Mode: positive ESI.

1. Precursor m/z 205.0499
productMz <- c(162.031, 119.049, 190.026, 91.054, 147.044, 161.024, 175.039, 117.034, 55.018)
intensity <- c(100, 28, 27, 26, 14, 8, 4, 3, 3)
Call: The ion is C11H9O4+. Possibly formed in the source. Estimated probability 1.00. It comes off at 397 s.
Peaks:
91.054: C7H7+
119.049: C8H7O+ (C3H2O3 lost)
147.044: C9H7O2+ (C2H2O2 lost)
161.024: C9H5O3+ (C2H4O lost)
162.031: C9H6O3+•
190.026: C10H6O4+•

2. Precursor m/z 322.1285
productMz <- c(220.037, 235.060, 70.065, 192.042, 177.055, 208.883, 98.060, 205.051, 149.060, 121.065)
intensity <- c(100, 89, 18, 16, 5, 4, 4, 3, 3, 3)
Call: The ion is C16H20NO6+. Estimated probability 1.00. It comes off at 400 s.
Peaks:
70.065: C4H8N+
177.055: C10H9O3+
192.042: C10H8O4+•
220.037: C11H8O5+•
235.060: C12H11O5+ (C4H9NO lost)

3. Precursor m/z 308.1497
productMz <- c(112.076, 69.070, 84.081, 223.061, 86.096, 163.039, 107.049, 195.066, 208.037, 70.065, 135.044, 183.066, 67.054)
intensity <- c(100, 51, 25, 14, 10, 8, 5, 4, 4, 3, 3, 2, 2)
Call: The ion is C16H22NO5+. Estimated probability 0.99. It comes off at 400 s.
Peaks:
69.070: C5H9+
84.081: C5H10N+
86.096: C5H12N+
107.049: C7H7O+
112.076: C6H10NO+
163.039: C9H7O3+
195.066: C10H11O4+
223.061: C11H11O5+ (C5H11N lost)

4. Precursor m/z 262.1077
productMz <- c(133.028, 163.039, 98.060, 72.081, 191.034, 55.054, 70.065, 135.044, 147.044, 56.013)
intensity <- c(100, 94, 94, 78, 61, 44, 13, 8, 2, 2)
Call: The ion is C14H16NO4+. Likely class: Benzodioxoles. Estimated probability 1.00. It comes off at 401 s.
Peaks:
55.054: C4H7+
70.065: C4H8N+
72.081: C4H10N+
98.060: C5H8NO+
133.028: C8H5O2+
135.044: C8H7O2+
163.039: C9H7O3+ (C5H9NO lost)
191.034: C10H7O4+ (C4H9N lost)

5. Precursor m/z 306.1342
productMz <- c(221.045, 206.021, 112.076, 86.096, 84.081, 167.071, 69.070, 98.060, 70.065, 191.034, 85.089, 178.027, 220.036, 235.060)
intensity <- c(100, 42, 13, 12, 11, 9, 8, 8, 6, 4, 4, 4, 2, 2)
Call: The ion is C16H20NO5+. Estimated probability 0.98. It comes off at 404 s.
Peaks:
69.070: C5H9+
70.065: C4H8N+
84.081: C5H10N+
86.096: C5H12N+
98.060: C5H8NO+
112.076: C6H10NO+
167.071: C9H11O3+
191.034: C10H7O4+
206.021: C10H6O5+•
221.045: C11H9O5+ (C5H11N lost)

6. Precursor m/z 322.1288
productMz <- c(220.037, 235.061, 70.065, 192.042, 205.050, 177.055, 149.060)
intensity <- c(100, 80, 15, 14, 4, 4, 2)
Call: The ion is C16H20NO6+. Estimated probability 1.00. It comes off at 404 s.
Peaks:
70.065: C4H8N+
192.042: C10H8O4+•
220.037: C11H8O5+•
235.061: C12H11O5+ (C4H9NO lost)

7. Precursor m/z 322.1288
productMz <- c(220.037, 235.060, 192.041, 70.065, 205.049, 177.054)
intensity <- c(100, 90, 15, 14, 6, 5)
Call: The ion is C16H20NO6+. Estimated probability 1.00. It comes off at 410 s.
Peaks:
70.065: C4H8N+
177.054: C10H9O3+
192.041: C10H8O4+•
205.049: C11H9O4+
220.037: C11H8O5+•
235.060: C12H11O5+ (C4H9NO lost)

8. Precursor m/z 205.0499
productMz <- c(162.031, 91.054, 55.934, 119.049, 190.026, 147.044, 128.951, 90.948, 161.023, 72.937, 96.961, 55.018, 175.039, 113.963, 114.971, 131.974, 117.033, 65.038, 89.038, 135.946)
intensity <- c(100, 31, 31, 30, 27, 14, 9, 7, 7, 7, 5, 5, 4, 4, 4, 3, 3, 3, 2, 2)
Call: The ion is C11H9O4+. Estimated probability 1.00. It comes off at 412 s.
Peaks:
55.018: C3H3O+
91.054: C7H7+
119.049: C8H7O+ (C3H2O3 lost)
147.044: C9H7O2+ (C2H2O2 lost)
161.023: C9H5O3+ (C2H4O lost)
162.031: C9H6O3+•
175.039: C10H7O3+ (CH2O lost)
190.026: C10H6O4+•

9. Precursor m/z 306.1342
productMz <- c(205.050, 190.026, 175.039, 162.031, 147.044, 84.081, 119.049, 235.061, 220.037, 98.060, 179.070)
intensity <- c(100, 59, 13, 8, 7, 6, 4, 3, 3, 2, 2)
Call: The ion is C16H20NO5+. Estimated probability 0.99. It comes off at 412 s.
Peaks:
84.081: C5H10N+
147.044: C9H7O2+
175.039: C10H7O3+
190.026: C10H6O4+•
205.050: C11H9O4+

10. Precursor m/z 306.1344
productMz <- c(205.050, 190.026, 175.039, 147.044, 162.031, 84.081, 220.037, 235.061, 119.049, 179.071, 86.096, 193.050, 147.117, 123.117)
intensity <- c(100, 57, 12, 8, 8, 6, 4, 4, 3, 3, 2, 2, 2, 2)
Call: The ion is C16H20NO5+. Estimated probability 0.99. It comes off at 415 s.
Peaks:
84.081: C5H10N+
147.044: C9H7O2+
175.039: C10H7O3+
190.026: C10H6O4+•
205.050: C11H9O4+

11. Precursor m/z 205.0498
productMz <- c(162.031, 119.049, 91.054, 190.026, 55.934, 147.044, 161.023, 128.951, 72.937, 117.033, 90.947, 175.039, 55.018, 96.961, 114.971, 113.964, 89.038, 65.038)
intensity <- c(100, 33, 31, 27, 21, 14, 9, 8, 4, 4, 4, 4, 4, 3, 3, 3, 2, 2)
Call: The ion is C11H9O4+. Possibly formed in the source. Estimated probability 1.00. It comes off at 423 s.
Peaks:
91.054: C7H7+
119.049: C8H7O+ (C3H2O3 lost)
147.044: C9H7O2+ (C2H2O2 lost)
161.023: C9H5O3+ (C2H4O lost)
162.031: C9H6O3+•
190.026: C10H6O4+•

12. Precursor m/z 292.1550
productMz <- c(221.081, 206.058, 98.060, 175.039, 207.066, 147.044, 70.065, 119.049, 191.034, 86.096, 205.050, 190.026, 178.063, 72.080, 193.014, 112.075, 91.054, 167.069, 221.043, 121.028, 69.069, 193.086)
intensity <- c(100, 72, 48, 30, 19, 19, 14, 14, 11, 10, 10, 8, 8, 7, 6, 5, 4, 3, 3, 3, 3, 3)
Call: The ion is C16H22NO4+. Likely class: Cinnamic acids and derivatives. Estimated probability 1.00. It comes off at 424 s.
Peaks:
70.065: C4H8N+
72.080: C4H10N+
86.096: C5H12N+
91.054: C7H7+
98.060: C5H8NO+
112.075: C6H10NO+
119.049: C8H7O+
147.044: C9H7O2+
175.039: C10H7O3+
191.034: C10H7O4+
205.050: C11H9O4+ (C5H13N lost)
206.058: C11H10O4+•
207.066: C11H11O4+ (C5H11N lost)
221.081: C12H13O4+ (C4H9N lost)

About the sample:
Organism: Piper
Instrument: Orbitrap ID-X
Preparation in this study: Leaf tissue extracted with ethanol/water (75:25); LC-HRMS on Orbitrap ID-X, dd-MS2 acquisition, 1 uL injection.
Study design: Twenty-seven Piper species were profiled by untargeted LC-HRMS to survey their chemistry, especially alkaloids. Leaf extracts were analysed in data-dependent acquisition mode. Each run is a different species.
This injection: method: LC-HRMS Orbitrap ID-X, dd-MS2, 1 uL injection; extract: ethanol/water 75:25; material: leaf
Dataset: Piper Plants LC-HRMS Screening
Tags: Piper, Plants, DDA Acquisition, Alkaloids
